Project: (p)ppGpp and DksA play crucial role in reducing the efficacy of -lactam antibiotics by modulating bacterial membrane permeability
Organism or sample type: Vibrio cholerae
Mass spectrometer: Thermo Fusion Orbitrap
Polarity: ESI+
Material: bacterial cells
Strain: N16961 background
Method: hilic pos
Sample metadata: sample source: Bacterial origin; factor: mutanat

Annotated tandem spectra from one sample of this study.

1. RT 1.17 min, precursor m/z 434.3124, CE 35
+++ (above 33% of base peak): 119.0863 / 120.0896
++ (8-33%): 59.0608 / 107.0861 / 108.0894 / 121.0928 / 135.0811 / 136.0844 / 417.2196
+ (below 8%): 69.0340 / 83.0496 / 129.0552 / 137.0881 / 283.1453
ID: Ion formula C23H40N5O3+; adduct and structure open. This ion alone may not settle the call.

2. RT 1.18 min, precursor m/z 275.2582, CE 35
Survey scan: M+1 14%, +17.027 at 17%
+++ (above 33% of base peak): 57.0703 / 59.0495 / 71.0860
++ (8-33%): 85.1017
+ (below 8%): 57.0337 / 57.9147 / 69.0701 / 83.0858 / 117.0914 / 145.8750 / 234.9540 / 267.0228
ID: C16H35O3+; most likely C16H34O3 as [M+H]+. No structure assigned.
Chance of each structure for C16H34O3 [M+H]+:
  1-(1-decoxypropan-2-yloxy)propan-2-ol, CCCCCCCCCCOCC(C)OCC(C)O, p=0.11
  CC(C)CCCC(C)CCOCC(C)OCC(C)O (in silico), p=0.08
  none of these, p=0.81

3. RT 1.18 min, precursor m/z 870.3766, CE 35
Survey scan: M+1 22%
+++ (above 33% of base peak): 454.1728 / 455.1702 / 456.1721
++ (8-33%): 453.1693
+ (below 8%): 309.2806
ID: Unassigned.

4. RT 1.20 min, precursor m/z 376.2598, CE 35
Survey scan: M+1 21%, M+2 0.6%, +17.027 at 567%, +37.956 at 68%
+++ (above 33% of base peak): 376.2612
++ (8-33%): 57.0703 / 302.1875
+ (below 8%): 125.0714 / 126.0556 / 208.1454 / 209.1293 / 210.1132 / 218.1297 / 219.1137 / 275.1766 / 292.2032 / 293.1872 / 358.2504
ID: Ion formula C21H34N3O3+; adduct and structure open.

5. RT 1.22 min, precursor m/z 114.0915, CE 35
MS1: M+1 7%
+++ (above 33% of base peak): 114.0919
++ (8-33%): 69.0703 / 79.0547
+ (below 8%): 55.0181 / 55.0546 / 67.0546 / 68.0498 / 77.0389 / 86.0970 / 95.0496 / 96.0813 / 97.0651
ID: Ion formula C6H12NO+; adduct and structure open.

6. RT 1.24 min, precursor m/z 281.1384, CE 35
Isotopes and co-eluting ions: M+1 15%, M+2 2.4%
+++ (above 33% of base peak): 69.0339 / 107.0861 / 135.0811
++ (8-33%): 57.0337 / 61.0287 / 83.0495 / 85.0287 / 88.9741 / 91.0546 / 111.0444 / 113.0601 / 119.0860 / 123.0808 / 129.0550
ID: Ion formula C15H21O5+; adduct and structure open.
Chance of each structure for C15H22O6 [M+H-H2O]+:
  Cc1ccc(C2OC(CO)C(O)C(C(O)CO)O2)cc1C, p=0.27
  Cc1ccc(C2OCC(O)C(C(O)C(O)CO)O2)cc1C, p=0.09
  Cc1ccc(C2OCC(O)C(C(O)C(O)CO)O2)c(C)c1, p=0.07
  none of these, p=0.57

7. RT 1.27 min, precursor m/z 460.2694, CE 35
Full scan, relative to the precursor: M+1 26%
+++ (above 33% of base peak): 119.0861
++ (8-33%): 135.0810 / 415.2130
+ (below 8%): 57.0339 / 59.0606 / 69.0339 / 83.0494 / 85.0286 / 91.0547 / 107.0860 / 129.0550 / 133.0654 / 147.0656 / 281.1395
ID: Formula only (level 4): ion C26H38NO6+; adduct uncertain.

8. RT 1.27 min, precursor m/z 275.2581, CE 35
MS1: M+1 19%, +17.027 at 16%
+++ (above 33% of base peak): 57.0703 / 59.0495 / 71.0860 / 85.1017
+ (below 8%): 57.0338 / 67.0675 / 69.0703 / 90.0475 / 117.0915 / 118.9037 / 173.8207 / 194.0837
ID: C16H35O3+; most likely C16H34O3 as [M+H]+. No structure assigned.
Chance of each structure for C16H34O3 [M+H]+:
  1-(1-decoxypropan-2-yloxy)propan-2-ol, CCCCCCCCCCOCC(C)OCC(C)O, p=0.11
  CC(C)CCCC(C)CCOCC(C)OCC(C)O (in silico), p=0.08
  none of these, p=0.81

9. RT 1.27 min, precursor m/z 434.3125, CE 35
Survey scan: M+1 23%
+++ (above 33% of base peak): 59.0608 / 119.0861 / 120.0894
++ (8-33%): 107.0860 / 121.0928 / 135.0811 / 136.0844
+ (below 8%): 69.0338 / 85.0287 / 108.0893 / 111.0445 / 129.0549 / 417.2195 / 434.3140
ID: Ion formula C23H40N5O3+; adduct and structure open. This ion alone may not settle the call.

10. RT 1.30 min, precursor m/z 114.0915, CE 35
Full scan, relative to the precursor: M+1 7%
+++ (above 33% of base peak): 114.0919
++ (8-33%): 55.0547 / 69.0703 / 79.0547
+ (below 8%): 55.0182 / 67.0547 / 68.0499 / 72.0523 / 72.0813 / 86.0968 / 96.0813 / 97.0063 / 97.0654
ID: Ion formula C6H12NO+; adduct and structure open.

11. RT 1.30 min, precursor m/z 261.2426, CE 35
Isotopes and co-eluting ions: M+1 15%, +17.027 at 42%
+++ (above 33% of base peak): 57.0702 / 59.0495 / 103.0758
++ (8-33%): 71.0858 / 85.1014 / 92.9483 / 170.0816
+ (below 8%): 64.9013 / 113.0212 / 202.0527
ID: C15H33O3+; most likely C15H32O3 as [M+H]+. No structure assigned.
Chance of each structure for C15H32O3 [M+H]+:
  1-[2-(2-methoxyethoxy)ethoxy]decane, CCCCCCCCCCOCCOCCOC, p=0.45
  none of these, p=0.55

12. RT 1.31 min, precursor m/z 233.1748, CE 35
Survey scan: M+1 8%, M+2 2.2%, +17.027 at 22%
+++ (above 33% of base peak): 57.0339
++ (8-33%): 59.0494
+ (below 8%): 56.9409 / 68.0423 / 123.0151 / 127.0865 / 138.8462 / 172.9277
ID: Ion formula C12H25O4+; adduct and structure open.

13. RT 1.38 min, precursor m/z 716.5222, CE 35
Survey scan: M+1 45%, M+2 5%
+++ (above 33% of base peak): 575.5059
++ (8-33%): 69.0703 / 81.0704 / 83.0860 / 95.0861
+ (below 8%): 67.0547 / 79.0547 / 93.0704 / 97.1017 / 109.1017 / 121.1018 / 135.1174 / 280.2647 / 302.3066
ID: phosphatidylethanolamine; PE 34:2; C39H74NO8P; [M+H]+.

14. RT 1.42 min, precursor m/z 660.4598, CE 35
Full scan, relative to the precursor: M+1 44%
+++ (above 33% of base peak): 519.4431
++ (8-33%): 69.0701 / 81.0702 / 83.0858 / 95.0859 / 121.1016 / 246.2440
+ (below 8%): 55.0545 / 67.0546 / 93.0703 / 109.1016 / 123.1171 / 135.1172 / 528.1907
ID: Level 3: PE 30:2 | C35H66NO8P | [M+H]+.

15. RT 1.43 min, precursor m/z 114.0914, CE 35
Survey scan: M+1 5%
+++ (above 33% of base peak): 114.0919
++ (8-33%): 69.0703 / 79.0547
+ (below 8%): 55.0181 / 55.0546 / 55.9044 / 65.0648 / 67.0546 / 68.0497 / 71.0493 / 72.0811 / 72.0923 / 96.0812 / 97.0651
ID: Ion formula C6H12NO+; adduct and structure open.

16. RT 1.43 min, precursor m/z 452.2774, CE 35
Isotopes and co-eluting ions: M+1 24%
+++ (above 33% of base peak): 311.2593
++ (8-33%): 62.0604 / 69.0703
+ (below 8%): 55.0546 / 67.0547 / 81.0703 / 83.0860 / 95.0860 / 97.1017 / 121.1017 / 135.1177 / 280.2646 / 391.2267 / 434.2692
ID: Level 3: LPE 16:1 | C21H42NO7P | [M+H]+.

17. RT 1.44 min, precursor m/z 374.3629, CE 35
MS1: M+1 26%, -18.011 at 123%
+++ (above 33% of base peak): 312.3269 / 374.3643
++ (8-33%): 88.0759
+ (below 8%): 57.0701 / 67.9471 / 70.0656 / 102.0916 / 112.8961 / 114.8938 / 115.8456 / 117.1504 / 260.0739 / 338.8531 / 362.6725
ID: Ion formula C22H48NO3+; adduct and structure open. This ion alone may not settle the call.

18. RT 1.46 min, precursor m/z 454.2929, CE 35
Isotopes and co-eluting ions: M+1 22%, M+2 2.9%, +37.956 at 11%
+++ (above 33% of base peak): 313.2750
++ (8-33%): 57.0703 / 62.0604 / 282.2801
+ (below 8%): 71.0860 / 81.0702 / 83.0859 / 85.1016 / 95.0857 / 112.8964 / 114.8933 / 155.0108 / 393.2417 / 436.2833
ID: LPE 16:0, C21H44NO7P, [M+H]+; lysophosphatidylethanolamine by its class-specific fragments. Branching and the place of the chain on the backbone are not determined.

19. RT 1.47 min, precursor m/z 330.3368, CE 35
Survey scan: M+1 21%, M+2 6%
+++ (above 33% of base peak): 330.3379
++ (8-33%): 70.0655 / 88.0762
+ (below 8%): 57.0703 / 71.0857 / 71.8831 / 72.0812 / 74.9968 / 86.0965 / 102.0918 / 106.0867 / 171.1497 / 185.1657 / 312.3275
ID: Ion formula C20H44NO2+; adduct and structure open.

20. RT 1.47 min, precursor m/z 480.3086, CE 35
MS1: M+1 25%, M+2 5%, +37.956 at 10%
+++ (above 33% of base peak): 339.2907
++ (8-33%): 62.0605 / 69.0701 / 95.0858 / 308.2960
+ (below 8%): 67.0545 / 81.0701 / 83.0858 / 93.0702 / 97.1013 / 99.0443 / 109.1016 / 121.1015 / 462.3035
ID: Lipid: LPE 18:1 (C23H46NO7P, [M+H]+).

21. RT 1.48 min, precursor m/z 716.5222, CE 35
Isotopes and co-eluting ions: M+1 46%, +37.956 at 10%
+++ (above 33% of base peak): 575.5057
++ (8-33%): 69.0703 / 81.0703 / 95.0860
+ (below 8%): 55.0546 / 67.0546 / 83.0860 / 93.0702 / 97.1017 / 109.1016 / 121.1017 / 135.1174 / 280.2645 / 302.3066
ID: [M+H]+ of PE 34:2, C39H74NO8P (rule-based lipid annotation).

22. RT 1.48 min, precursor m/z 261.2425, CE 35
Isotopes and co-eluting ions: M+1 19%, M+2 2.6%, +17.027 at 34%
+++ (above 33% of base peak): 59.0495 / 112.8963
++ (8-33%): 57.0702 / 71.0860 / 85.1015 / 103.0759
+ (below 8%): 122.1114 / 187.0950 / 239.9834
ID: C15H33O3+; most likely C15H32O3 as [M+H]+. No structure assigned. Class: Organooxygen compounds.
Chance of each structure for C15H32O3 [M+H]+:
  1-[2-(2-methoxyethoxy)ethoxy]decane, CCCCCCCCCCOCCOCCOC, p=0.45
  none of these, p=0.55

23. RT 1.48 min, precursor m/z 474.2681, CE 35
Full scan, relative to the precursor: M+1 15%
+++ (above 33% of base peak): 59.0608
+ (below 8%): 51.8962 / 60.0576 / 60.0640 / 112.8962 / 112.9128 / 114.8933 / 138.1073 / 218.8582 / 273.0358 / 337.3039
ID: Unknown.

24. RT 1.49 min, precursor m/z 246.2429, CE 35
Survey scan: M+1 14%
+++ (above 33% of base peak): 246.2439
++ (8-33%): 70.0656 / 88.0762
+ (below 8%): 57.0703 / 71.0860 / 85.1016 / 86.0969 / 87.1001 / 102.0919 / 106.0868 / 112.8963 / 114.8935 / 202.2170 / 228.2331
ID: Ion formula C14H32NO2+; adduct and structure open.

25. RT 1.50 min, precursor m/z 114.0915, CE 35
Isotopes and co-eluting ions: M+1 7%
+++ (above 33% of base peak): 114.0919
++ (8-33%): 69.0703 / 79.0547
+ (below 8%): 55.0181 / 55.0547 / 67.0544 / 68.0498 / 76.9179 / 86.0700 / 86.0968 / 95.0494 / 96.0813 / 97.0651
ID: Ion formula C6H12NO+; adduct and structure open.

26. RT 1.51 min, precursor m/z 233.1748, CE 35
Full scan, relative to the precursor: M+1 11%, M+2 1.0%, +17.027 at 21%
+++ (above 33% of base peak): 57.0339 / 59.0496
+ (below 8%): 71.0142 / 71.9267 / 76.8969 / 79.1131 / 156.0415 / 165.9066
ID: Ion formula C12H25O4+; adduct and structure open.
Chance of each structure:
  Tetrapropylene glycol, CC(O)COC(C)COC(C)COC(C)CO as [M+H-H2O]+, p=0.06
  3-[3-(3-prop-2-enoxypropoxy)propoxy]propan-1-ol, C=CCOCCCOCCCOCCCO as [M+H]+, p=0.05
  CC=COC(C)COCC(C)OCC(C)O as [M+H]+ (in silico), p=0.03
  none of these, p=0.86

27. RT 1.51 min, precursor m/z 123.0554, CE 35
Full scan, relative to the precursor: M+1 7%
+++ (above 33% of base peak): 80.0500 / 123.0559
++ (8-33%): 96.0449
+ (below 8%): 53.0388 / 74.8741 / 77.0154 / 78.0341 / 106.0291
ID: C6H6N2O, seen as [M+H]+. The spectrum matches Nicotinamide, NC(=O)c1cccnc1 (MSI level 2).

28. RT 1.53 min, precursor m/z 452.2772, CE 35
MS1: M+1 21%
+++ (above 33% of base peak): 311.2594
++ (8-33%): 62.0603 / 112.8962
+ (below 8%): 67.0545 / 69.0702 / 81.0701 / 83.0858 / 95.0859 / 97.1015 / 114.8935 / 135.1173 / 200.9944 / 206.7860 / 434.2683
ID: [M+H]+ of LPE 16:1, C21H42NO7P (rule-based lipid annotation).

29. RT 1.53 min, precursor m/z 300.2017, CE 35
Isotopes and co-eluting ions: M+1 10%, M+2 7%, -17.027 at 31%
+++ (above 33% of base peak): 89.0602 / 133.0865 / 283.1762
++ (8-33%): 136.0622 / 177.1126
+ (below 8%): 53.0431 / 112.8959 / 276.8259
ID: [M+NH4]+ of C12H26O7: Hexaethylene glycol, OCCOCCOCCOCCOCCOCCO.
Chance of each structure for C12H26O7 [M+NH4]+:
  Hexaethylene glycol, OCCOCCOCCOCCOCCOCCO, p=0.93
  none of these, p=0.07

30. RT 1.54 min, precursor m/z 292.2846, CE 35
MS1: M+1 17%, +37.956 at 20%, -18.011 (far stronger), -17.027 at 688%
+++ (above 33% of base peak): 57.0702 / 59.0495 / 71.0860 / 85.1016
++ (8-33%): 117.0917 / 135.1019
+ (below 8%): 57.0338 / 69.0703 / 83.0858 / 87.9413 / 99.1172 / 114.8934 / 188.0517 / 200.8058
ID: C16H38NO3+; most likely C16H34O3 as [M+NH4]+. No structure assigned.

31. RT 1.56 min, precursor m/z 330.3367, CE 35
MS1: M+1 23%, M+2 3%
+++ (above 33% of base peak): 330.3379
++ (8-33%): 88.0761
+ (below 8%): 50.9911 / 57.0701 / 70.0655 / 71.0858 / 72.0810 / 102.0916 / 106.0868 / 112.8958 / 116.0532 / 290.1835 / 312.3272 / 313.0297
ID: Ion formula C20H44NO2+; adduct and structure open.

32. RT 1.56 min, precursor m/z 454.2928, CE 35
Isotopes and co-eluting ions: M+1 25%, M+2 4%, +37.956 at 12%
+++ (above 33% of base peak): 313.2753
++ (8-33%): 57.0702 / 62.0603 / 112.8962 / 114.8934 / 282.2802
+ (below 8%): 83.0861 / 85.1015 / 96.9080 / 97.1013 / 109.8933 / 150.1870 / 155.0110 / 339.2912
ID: Lipid: LPE 16:0 (C21H44NO7P, [M+H]+).

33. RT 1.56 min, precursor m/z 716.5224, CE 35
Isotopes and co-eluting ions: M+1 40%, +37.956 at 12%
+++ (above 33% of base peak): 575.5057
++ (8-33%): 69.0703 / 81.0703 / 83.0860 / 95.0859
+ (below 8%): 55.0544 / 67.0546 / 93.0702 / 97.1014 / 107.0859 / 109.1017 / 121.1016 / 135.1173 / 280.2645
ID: Lipid: PE 34:2 (C39H74NO8P, [M+H]+). Sum composition; the individual chains are not resolved.
